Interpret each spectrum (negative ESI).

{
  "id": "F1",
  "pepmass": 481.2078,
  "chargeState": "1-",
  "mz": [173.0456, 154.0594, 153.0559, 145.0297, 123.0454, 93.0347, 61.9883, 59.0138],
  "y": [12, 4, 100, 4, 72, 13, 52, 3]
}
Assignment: Ion formula C24H33O10-; adduct and structure open. Confidence 0.99. Energy setting: 27.5.

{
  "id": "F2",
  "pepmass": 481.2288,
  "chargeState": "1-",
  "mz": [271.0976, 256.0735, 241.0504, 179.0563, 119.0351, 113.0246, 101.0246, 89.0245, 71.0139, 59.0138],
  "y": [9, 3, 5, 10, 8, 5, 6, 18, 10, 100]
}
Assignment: Ion formula C21H37O12-; adduct and structure open. Confidence 0.99. Energy setting: 27.5.

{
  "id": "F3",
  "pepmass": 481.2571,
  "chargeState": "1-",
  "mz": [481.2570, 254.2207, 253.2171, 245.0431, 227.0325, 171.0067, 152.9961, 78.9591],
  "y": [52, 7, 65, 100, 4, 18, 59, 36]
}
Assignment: Lipid: LPG 16:1 (C22H43O9P, [M-H]-). The chain is known only by its carbons and double bonds. Energy setting: 27.5.

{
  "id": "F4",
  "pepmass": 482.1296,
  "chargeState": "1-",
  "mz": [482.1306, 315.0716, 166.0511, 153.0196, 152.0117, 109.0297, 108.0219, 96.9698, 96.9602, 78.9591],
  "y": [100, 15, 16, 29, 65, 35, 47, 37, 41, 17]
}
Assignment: Ion formula C21H24NO12-; adduct and structure open. Class: Organooxygen compounds. Confidence 1.00. Energy setting: 27.5.

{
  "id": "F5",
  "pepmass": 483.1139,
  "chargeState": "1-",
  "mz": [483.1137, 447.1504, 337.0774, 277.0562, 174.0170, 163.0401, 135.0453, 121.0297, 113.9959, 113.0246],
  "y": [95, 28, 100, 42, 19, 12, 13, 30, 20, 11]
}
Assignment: Ion C21H23O13-, likely [M-H]- of C21H24O13; structure open. Confidence 0.97. Energy setting: 27.5.

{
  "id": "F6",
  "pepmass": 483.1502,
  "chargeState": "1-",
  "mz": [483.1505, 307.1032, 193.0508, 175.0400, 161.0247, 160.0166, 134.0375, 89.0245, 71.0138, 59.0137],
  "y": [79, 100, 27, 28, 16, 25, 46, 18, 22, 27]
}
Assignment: Ion formula C22H27O12-; adduct and structure open. Confidence 1.00. Energy setting: 27.5.

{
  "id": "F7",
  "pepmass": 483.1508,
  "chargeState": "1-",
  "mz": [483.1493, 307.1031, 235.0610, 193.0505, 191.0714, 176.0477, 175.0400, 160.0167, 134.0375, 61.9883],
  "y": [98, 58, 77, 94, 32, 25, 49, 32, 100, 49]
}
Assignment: Ion formula C22H27O12-; adduct and structure open. Confidence 1.00. Energy setting: 27.5.

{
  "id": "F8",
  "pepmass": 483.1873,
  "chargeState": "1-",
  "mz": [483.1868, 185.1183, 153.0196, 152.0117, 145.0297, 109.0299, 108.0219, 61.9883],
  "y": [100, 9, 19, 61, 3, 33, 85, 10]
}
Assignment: Ion formula C23H31O11-; adduct and structure open. Confidence 0.97. Energy setting: 27.5.
